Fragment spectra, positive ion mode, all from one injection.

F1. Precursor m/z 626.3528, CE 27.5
[145.101, 100] [C11H13+]
[173.096, 71] [C12H13O+]
[105.070, 66] [C8H9+]
[231.138, 61] [C15H19O2+]
[95.050, 53] [C6H7O+]
[131.086, 45] [C10H11+]
[117.070, 44] [C9H9+]
[91.055, 34] [C7H7+]
[143.086, 32] [C11H11+]
[129.070, 29] [C10H9+]
Interpretation: Ion C32H52NO11+, likely [M+NH4]+ of C32H48O11; structure open.

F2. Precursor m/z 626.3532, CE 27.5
[173.096, 100] [C12H13O+]
[145.101, 60] [C11H13+]
[117.070, 55] [C9H9+]
[231.138, 52] [C15H19O2+]
[105.070, 48] [C8H9+]
[143.086, 41] [C11H11+]
[129.070, 40] [C10H9+]
[213.127, 36] [C15H17O+]
[91.055, 35] [C7H7+]
[131.086, 35] [C10H11+]
Interpretation: Ion C32H52NO11+, likely [M+NH4]+ of C32H48O11; structure open.

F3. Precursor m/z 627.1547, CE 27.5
[303.049, 100] [C15H11O7+]
[85.029, 21] [C4H5O2+]
[97.029, 6] [C5H5O2+]
[145.049, 6] [C6H9O4+]
[69.034, 4] [C4H5O+]
[127.039, 4] [C6H7O3+]
[153.018, 3] [C7H5O4+]
[229.050, 3] [C13H9O4+]
[137.023, 3] [C7H5O3+]
[81.034, 2] [C5H5O+]
Interpretation: [M+H]+ of Quercetin 3-O-sophoroside (C27H30O17); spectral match. O=c1c(OC2OC(CO)C(O)C(O)C2OC2OC(CO)C(O)C(O)C2O)c(-c2ccc(O)c(O)c2)oc2cc(O)cc(O)c12 Could also be O=c1c(OC2OC(CO)C(OC3OC(CO)C(O)C(O)C3O)C(O)C2O)c(-c2ccc(O)c(O)c2)oc2cc(O)cc(O)c12. (Phenylpropanoids and polyketides / Flavonoids).

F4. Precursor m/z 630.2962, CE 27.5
[253.143, 100] [C14H21O4+]
[235.133, 54] [C14H19O3+]
[217.122, 41] [C14H17O2+]
[289.164, 38] [C14H25O6+]
[121.065, 36] [C8H9O+]
[271.154, 26] [C14H23O5+]
[95.086, 19] [C7H11+]
[93.070, 18] [C7H9+]
[147.117, 17] [C11H15+]
[81.071, 16] [C6H9+]
Interpretation: Ion C26H48NO16+, likely [M+NH4]+ of C26H44O16; structure open.
Possible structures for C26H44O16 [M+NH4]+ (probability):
CC(CC=CCC(C)C(CC(=O)O)OC1OC(CO)C(O)C(O)C1O)C(CC(=O)O)OC1OC(CO)C(O)C(O)C1O (0.17)
none of these (0.83)

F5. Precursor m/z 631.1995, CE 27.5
[631.199, 100] [C29H36NaO14+ precursor]
[587.209, 92] [C28H36NaO12+ loss of CO2]
[408.139, 12] [C18H25NaO9+•]
[545.198, 12]
[452.129, 9] [C19H25NaO11+•]
[159.042, 9] [C8H8NaO2+]
[366.128, 6]
[349.126, 5] [C16H22NaO7+]
[588.211, 5]
[137.060, 5] [C8H9O2+]
Interpretation: Ion C29H36NaO14+, likely [M+Na]+ of C29H36O14; structure open.

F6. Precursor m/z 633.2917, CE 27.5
[279.113, 100] [C17H15N2O2+]
[339.134, 80] [C19H19N2O4+]
[601.265, 80] [C33H37N4O7+ loss of CH4O]
[297.123, 48] [C17H17N2O3+]
[460.186, 39] [C26H26N3O5+]
[478.197, 26] [C26H28N3O6+]
[337.118, 26] [C19H17N2O4+]
[176.071, 18] [C10H10NO2+]
[309.123, 15] [C18H17N2O3+]
[371.160, 15] [C20H23N2O5+]
Interpretation: Ion C34H41N4O8+, likely [M+H]+ of C34H40N4O8; structure open. Likely class: Tetrapyrroles and derivatives.
Possible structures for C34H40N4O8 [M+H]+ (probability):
C=CC1=C(C)C(Cc2[nH]c(C3c4[nH]c(CC5NC(=O)C(C)=C5CCO)c(C)c4C(=O)C3C(=O)OC)c(CCC(=O)O)c2C)NC1=O (0.45)
COC(=O)C1C(=O)c2c([nH]c(Cc3[nH]c(C=O)c(C)c3CCO)c2C)C1c1[nH]c(CC2NC(=O)C(C)=C2C)c(C)c1CCC(=O)O (in silico) (0.03)
none of these (0.52)

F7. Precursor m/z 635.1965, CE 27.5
[137.060, 100] [C8H9O2+]
[387.143, 67] [C21H23O7+]
[181.049, 16] [C9H9O4+]
[167.070, 9] [C9H11O3+]
[357.133, 7] [C20H21O6+]
[122.036, 6]
[173.059, 4]
[143.049, 3]
[388.147, 3]
[205.085, 2]
Interpretation: Composition C30H35O15+; not identified further.

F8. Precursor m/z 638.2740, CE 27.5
[177.033, 100]
[145.061, 77] [C5H9N2O3+]
[509.232, 50] [C25H37N2O7S+]
[563.242, 42] [C28H39N2O8S+ loss of C2H5NO2]
[130.050, 34] [C5H8NO3+]
[76.022, 32] [C2H6NS+]
[179.048, 31]
[638.274, 29] [C30H44N3O10S+ precursor]
[85.040, 25] [C3H5N2O+]
[231.044, 25]
Interpretation: Ion C30H44N3O10S+, likely [M+H]+ of C30H43N3O10S; structure open.

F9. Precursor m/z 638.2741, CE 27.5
[145.061, 100] [C5H9N2O3+]
[177.033, 83]
[509.231, 48] [C25H37N2O7S+]
[130.050, 31] [C5H8NO3+]
[179.049, 26]
[563.242, 25] [C28H39N2O8S+ loss of C2H5NO2]
[231.043, 24]
[638.271, 23] [C30H44N3O10S+ precursor]
[85.040, 23] [C3H5N2O+]
[76.022, 21] [C2H6NS+]
Interpretation: Ion C30H44N3O10S+, likely [M+H]+ of C30H43N3O10S; structure open.

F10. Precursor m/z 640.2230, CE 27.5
[131.049, 100] [C9H7O+]
[163.075, 41] [C10H11O2+]
[103.055, 38] [C8H7+]
[85.029, 4] [C4H5O2+]
[203.070, 4]
[127.039, 3]
[137.060, 2]
[81.034, 2]
[87.008, 2]
[132.052, 2]
Interpretation: Ion C29H38NO15+, likely [M+NH4]+ of C29H34O15; structure open. Likely class: Lignan glycosides.

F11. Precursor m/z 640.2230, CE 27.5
[131.049, 100] [C9H7O+]
[163.075, 55] [C10H11O2+]
[103.055, 26] [C8H7+]
[203.070, 11] [C12H11O3+]
[85.029, 6] [C4H5O2+]
[191.070, 6] [C11H11O3+]
[127.039, 5] [C6H7O3+]
[233.081, 3]
[97.029, 3]
[137.059, 3]
Interpretation: Ion C29H38NO15+, likely [M+NH4]+ of C29H34O15; structure open. Likely class: Lignan glycosides.

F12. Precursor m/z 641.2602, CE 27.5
[609.234, 100] [C34H33N4O7+ loss of CH4O]
[458.171, 58] [C26H24N3O5+]
[204.065, 37] [C11H10NO3+]
[287.138, 37]
[323.103, 37] [C18H15N2O4+]
[399.157, 37] [C24H21N3O3+•]
[269.128, 32]
[271.108, 31] [C15H15N2O3+]
[172.039, 26] [C10H6NO2+]
[227.118, 26] [C14H15N2O+]
Interpretation: Level 3: related to the [M+H]+ ion of Ep-PxB-6, C=CC1=C(C)C(=Cc2[nH]c(C3c4[nH]c(Cc5[nH]c(C=O)c(C)c5CCO)c(C)c4C(=O)C3C(=O)OC)c(CCC(=O)O)c2C)NC1=O, with -H2 (-2.0157 Da). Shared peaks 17, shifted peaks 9. That gives C35H36N4O8 ([M+H]+). Treat the relationship as a lead only.

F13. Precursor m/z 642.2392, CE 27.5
[137.060, 100] [C8H9O2+]
[235.096, 40] [C13H15O4+]
[189.091, 34] [C12H13O2+]
[323.128, 29] [C20H19O4+]
[341.138, 28] [C20H21O5+]
[85.029, 20] [C4H5O2+]
[217.086, 20] [C13H13O3+]
[291.101, 19] [C19H15O3+]
[157.065, 16] [C11H9O+]
[311.127, 12]
Interpretation: Ion C29H40NO15+, likely [M+NH4]+ of C29H36O15; structure open.

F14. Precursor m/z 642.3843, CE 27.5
[445.294, 100] [C27H41O5+]
[463.305, 23] [C27H43O6+]
[91.055, 16] [C7H7+]
[105.070, 15] [C8H9+]
[131.086, 14] [C10H11+]
[81.071, 14] [C6H9+]
[93.070, 13] [C7H9+]
[67.055, 13] [C5H7+]
[119.086, 11] [C9H11+]
[79.055, 10] [C6H7+]
Interpretation: Ion C33H56NO11+, likely [M+NH4]+ of C33H52O11; structure open.

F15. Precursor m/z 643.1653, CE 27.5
[147.044, 100] [C9H7O2+]
[219.029, 42] [C11H7O5+]
[119.049, 23] [C8H7O+]
[91.055, 9] [C7H7+]
[291.086, 4] [C15H15O6+]
[81.034, 4]
[309.096, 3]
[165.055, 3]
[191.034, 3]
[135.044, 2]
Interpretation: Formula C31H30O15 ([M+H]+), rings plus double bonds: 17. No structure assigned.

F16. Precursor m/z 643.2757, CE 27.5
[204.065, 100] [C11H10NO3+]
[611.249, 67] [C34H35N4O7+ loss of CH4O]
[172.039, 58] [C10H6NO2+]
[458.171, 29] [C26H24N3O5+]
[357.144, 22] [C19H21N2O5+]
[399.157, 20] [C24H21N3O3+•]
[287.139, 18] [C16H19N2O3+]
[398.149, 16] [C24H20N3O3+]
[416.160, 14] [C24H22N3O4+]
[227.118, 12] [C14H15N2O+]
Interpretation: C35H38N4O8, [M+H]+: Ep-PxB-6 or an isomer (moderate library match). C=CC1=C(C)C(=Cc2[nH]c(C3c4[nH]c(Cc5[nH]c(C=O)c(C)c5CCO)c(C)c4C(=O)C3C(=O)OC)c(CCC(=O)O)c2C)NC1=O.

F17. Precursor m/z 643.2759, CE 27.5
[204.065, 100] [C11H10NO3+]
[611.249, 57] [C34H35N4O7+ loss of CH4O]
[172.039, 50] [C10H6NO2+]
[458.171, 37] [C26H24N3O5+]
[399.157, 24] [C24H21N3O3+•]
[287.139, 19] [C16H19N2O3+]
[398.150, 17] [C24H20N3O3+]
[357.144, 16] [C19H21N2O5+]
[416.160, 14] [C24H22N3O4+]
[227.117, 14] [C14H15N2O+]
Interpretation: [M+H]+ of C35H38N4O8. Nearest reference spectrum Ep-PxB-6, C=CC1=C(C)C(=Cc2[nH]c(C3c4[nH]c(Cc5[nH]c(C=O)c(C)c5CCO)c(C)c4C(=O)C3C(=O)OC)c(CCC(=O)O)c2C)NC1=O; the fit is partial, so an isomer is as likely.

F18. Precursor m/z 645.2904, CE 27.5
[613.264, 100] [C34H37N4O7+ loss of CH4O]
[297.123, 94] [C17H17N2O3+]
[490.197, 82] [C27H28N3O6+]
[337.118, 82] [C19H17N2O4+]
[285.123, 78] [C16H17N2O3+]
[166.086, 68] [C9H12NO2+]
[204.065, 61] [C11H10NO3+]
[448.186, 60] [C25H26N3O5+]
[279.113, 56] [C17H15N2O2+]
[136.076, 52] [C8H10NO+]
Interpretation: Ion C35H41N4O8+, likely [M+H]+ of C35H40N4O8; structure open. Likely class: Tetrapyrroles and derivatives.
Possible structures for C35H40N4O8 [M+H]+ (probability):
C=CC1=C(C)C(Cc2[nH]c(C3c4[nH]c(Cc5[nH]c(C=O)c(C)c5CCO)c(C)c4C(=O)C3C(=O)OC)c(CCC(=O)O)c2C)NC1=O (0.43)
none of these (0.57)

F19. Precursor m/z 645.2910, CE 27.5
[613.265, 100] [C34H37N4O7+ loss of CH4O]
[490.196, 86] [C27H28N3O6+]
[297.123, 83] [C17H17N2O3+]
[337.118, 62] [C19H17N2O4+]
[285.123, 60] [C16H17N2O3+]
[279.112, 58] [C17H15N2O2+]
[448.187, 56] [C25H26N3O5+]
[449.194, 54] [C25H27N3O5+•]
[166.086, 51] [C9H12NO2+]
[460.187, 47] [C26H26N3O5+]
Interpretation: Ion C35H41N4O8+, likely [M+H]+ of C35H40N4O8; structure open. Likely class: Tetrapyrroles and derivatives.
Possible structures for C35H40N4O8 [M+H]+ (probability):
C=CC1=C(C)C(Cc2[nH]c(C3c4[nH]c(Cc5[nH]c(C=O)c(C)c5CCO)c(C)c4C(=O)C3C(=O)OC)c(CCC(=O)O)c2C)NC1=O (0.43)
none of these (0.57)

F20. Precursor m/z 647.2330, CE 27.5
[137.060, 100] [C8H9O2+]
[291.101, 53] [C19H15O3+]
[323.128, 42] [C20H19O4+]
[161.060, 33] [C10H9O2+]
[231.080, 19] [C17H11O+]
[259.075, 15] [C18H11O2+]
[203.085, 12] [C16H11+]
[199.075, 10] [C13H11O2+]
[260.083, 9]
[122.036, 8]
Interpretation: Tentative composition C32H39O14+. Likely class: Lignan glycosides.

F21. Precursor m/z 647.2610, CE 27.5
[335.125, 100] [C19H20NaO4+]
[336.129, 4]
[376.152, 3]
[307.128, 2]
[353.137, 1]
[70.928, 1]
Interpretation: Composition C38H40NaO8+; not identified further. Likely class: Coumarins and derivatives.

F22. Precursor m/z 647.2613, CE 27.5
[349.104, 100] [C19H18NaO5+]
[321.146, 19] [C19H22NaO3+]
[350.108, 4]
[305.115, 2]
[322.150, 1]
Interpretation: Composition C38H40NaO8+; not identified further.

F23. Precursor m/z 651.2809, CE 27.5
[619.254, 100] [C36H35N4O6+ loss of CH4O]
[559.233, 95] [C31H33N3O7+•]
[651.277, 25] [C37H39N4O7+ precursor]
[587.230, 21] [C35H31N4O5+ loss of C2H8O2]
[560.235, 11]
[415.189, 10] [C25H25N3O3+•]
[531.235, 10]
[429.210, 9]
[517.223, 9]
[499.211, 9] [C31H31O6+]
Interpretation: Ion C37H39N4O7+, likely [M+H]+ of C37H38N4O7; structure open. Likely class: Tetrapyrroles and derivatives.
Possible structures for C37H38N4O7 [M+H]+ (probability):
Petasiphyll A, C=Cc1c(C)c2cc3nc(c4c5[nH]c(cc6nc(cc1[nH]2)C(C=O)=C6CC)c(C)c5C(=O)C4(OC)C(=O)OC)C(CCC(=O)OC)C3C (0.13)
C=Cc1c(C)c2cc3nc(c(C(=O)C(=O)OC)c4nc(cc5[nH]c(cc1[nH]2)c(C)c5CC)C(C)=C4C(=O)OC)C(CCC(=O)OC)=C3C (in silico) (0.05)
none of these (0.82)

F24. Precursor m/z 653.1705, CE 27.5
[287.055, 100] [C15H11O6+]
[449.108, 5] [C21H21O11+]
[288.058, 4]
[491.118, 3]
[137.023, 1]
[213.054, 1]
Interpretation: Ion C29H33O17+, likely [M]+ of C29H33O17; structure open. Likely class: Flavonoids.
Possible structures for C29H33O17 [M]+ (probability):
CC(=O)OCC1OC(Oc2cc(O)cc3[o+]c(-c4ccc(O)c(O)c4)c(OC4OC(CO)C(O)C(O)C4O)cc23)C(O)C(O)C1O (0.13)
Cyanidin 3-(6''-acetylglucoside)-5-glucoside, CC(=O)OCC1OC(Oc2cc3c(OC4OC(CO)C(O)C(O)C4O)cc(O)cc3[o+]c2-c2ccc(O)c(O)c2)C(O)C(O)C1O (0.04)
none of these (0.83)

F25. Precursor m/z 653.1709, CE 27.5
[287.055, 100] [C15H11O6+]
[491.118, 10] [C23H23O12+]
[449.107, 4] [C21H21O11+]
[288.058, 3]
[213.054, 1]
[137.023, 1]
[653.168, 1] [C29H33O17+ precursor]
Interpretation: Ion C29H33O17+, likely [M]+ of C29H33O17; structure open. Likely class: Flavonoids.
Possible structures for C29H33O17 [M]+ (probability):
CC(=O)OCC1OC(Oc2cc(O)cc3[o+]c(-c4ccc(O)c(O)c4)c(OC4OC(CO)C(O)C(O)C4O)cc23)C(O)C(O)C1O (0.13)
Cyanidin 3-(6''-acetylglucoside)-5-glucoside, CC(=O)OCC1OC(Oc2cc3c(OC4OC(CO)C(O)C(O)C4O)cc(O)cc3[o+]c2-c2ccc(O)c(O)c2)C(O)C(O)C1O (0.04)
none of these (0.83)

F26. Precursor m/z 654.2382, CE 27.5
[175.075, 100] [C11H11O2+]
[205.086, 77] [C12H13O3+]
[137.060, 67] [C8H9O2+]
[167.070, 45] [C9H11O3+]
[85.029, 43] [C4H5O2+]
[235.096, 41] [C13H15O4+]
[371.149, 36] [C21H23O6+]
[173.060, 33] [C11H9O2+]
[127.039, 33] [C6H7O3+]
[265.107, 32] [C14H17O5+]
Interpretation: Ion C30H40NO15+, likely [M+NH4]+ of C30H36O15; structure open. Likely class: Lignan glycosides.

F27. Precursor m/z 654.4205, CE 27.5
[83.050, 100] [C5H7O+]
[201.164, 41] [C15H21+]
[145.101, 38] [C11H13+]
[55.055, 30] [C4H7+]
[105.070, 26] [C8H9+]
[183.101, 26]
[121.101, 22] [C9H13+]
[219.174, 22]
[159.117, 22] [C12H15+]
[93.070, 21] [C7H9+]
Interpretation: Level 3: related to the [M+NH4]+ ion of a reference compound, C=C(C)C(O)CCC(C)(O)C1(O)CCC2(C)C1C(OC(C)=O)CC1C3(C)CCC(OC(=O)CC(=O)O)C(C)(C)C3CCC12C, with +O (+15.9949 Da). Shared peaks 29, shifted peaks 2. Ion C35H60NO10+, neutral C35H56O10. The formula is firmer than the structure.

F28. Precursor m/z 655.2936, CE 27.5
[655.293, 100] [C30H48NaO14+ precursor]
[611.303, 44] [C29H48NaO12+ loss of CO2]
[569.292, 6] [C27H46NaO11+ loss of C3H2O3]
[407.241, 5] [C21H36NaO6+]
[163.039, 4] [C9H7O3+]
[612.306, 3]
[637.283, 3] [C30H46NaO13+ loss of H2O]
[135.044, 1]
[551.283, 1]
[537.268, 1]
Interpretation: Ion C30H48NaO14+, likely [M+Na]+ of C30H48O14; structure open.

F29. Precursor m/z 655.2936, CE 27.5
[655.293, 100] [C30H48NaO14+ precursor]
[611.303, 44] [C29H48NaO12+ loss of CO2]
[569.292, 6] [C27H46NaO11+ loss of C3H2O3]
[407.241, 5] [C21H36NaO6+]
[163.039, 4] [C9H7O3+]
[612.306, 3]
[637.283, 3] [C30H46NaO13+ loss of H2O]
[135.044, 1]
[551.283, 1]
[537.268, 1]
Interpretation: Ion C30H48NaO14+, likely [M+Na]+ of C30H48O14; structure open.

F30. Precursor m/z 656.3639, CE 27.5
[133.101, 100] [C10H13+]
[191.143, 26] [C13H19O+]
[173.132, 24] [C13H17+]
[105.070, 16] [C8H9+]
[145.101, 16] [C11H13+]
[125.060, 14] [C7H9O2+]
[97.065, 14] [C6H9O+]
[143.070, 14] [C7H11O3+]
[83.050, 12] [C5H7O+]
[173.096, 11] [C12H13O+]
Interpretation: Ion C33H54NO12+, likely [M+NH4]+ of C33H50O12; structure open.
